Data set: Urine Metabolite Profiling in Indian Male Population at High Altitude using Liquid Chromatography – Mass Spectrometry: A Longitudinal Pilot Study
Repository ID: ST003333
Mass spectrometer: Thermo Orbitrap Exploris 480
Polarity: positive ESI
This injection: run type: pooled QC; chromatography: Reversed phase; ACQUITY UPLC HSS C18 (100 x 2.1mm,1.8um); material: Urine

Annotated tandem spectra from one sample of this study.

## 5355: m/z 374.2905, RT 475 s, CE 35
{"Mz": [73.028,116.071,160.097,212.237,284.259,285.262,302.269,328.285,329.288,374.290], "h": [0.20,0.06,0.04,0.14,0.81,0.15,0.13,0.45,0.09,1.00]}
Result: Best ion formula, uncertain: C20H40NO5+. Confidence 0.74.
Annotated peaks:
  374.290 C20H40NO5+ (precursor)
  328.285 C19H38NO3+
  302.269 C17H36NO3+
  284.259 C17H34NO2+
  212.237 C14H30N+
  160.097 C7H14NO3+
  116.071 C5H10NO2+
  73.028 C3H5O2+

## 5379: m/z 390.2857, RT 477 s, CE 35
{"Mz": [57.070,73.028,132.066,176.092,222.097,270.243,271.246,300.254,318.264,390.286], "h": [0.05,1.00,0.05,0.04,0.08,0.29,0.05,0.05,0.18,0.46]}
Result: Level 4: C20H39NO6 | [M+H]+.
Annotated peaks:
  390.286 C20H40NO6+ (precursor)
  318.264 C17H36NO4+
  300.254 C17H34NO3+
  270.243 C16H32NO2+
  222.097 C8H16NO6+
  176.092 C7H14NO4+
  132.066 C5H10NO3+
  73.028 C3H5O2+
  57.070 C4H9+

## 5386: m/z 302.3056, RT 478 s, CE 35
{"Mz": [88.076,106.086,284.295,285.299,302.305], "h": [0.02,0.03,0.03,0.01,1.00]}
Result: Composition C18H40NO2+; not identified further. Confidence 1.00.
Annotated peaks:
  302.305 C18H40NO2+ (precursor)
  284.295 C18H38NO+

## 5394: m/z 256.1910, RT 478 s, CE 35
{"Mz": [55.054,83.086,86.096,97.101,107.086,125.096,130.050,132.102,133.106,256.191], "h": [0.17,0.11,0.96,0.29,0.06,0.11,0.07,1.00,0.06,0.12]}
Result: Likely formula C14H25NO3 ([M+H]+, ion C14H26NO3+). Likely class: Carboxylic acids and derivatives. Confidence 0.82.
Annotated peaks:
  256.191 C14H26NO3+ (precursor)
  132.102 C6H14NO2+
  130.050 C5H8NO3+
  125.096 C8H13O+
  107.086 C8H11+
  97.101 C7H13+
  86.096 C5H12N+
  83.086 C6H11+
  55.054 C4H7+

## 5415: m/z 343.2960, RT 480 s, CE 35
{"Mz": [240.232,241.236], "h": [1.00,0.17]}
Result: Composition C19H39N2O3+; not identified further. Likely class: Carboxylic acids and derivatives. Confidence 1.00.
Annotated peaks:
  240.232 C15H30NO+

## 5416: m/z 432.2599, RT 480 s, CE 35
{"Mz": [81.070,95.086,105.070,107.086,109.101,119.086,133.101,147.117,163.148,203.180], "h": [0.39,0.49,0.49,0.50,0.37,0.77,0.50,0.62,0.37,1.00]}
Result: Composition C21H38NO8+; not identified further. Confidence 0.93.
Annotated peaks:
  203.180 C15H23+
  163.148 C12H19+
  147.117 C11H15+
  133.101 C10H13+
  119.086 C9H11+
  109.101 C8H13+
  107.086 C8H11+
  105.070 C8H9+
  95.086 C7H11+
  81.070 C6H9+

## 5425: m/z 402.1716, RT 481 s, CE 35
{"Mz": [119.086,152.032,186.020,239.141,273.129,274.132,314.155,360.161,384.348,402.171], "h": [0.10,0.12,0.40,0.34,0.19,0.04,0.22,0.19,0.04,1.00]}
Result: Likely formula C20H29NO4S ([M+Na]+, ion C20H29NNaO4S+). Likely class: Carboxylic acids and derivatives. Confidence 0.96.
Annotated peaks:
  402.171 C20H29NNaO4S+ (precursor)
  360.161 C18H27NNaO3S+
  314.155 C17H25NNaOS+
  273.129 C15H22NaOS+
  239.141 C15H20NaO+
  152.032 C5H7NNaO3+
  119.086 C9H11+

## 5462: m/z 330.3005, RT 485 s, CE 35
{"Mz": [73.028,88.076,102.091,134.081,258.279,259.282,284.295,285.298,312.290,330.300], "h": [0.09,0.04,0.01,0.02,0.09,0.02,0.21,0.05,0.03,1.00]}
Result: Composition C19H40NO3+; not identified further. Confidence 0.97.
Annotated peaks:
  330.300 C19H40NO3+ (precursor)
  312.290 C19H38NO2+
  284.295 C18H38NO+
  258.279 C16H36NO+
  134.081 C5H12NO3+
  102.091 C5H12NO+
  88.076 C4H10NO+
  73.028 C3H5O2+
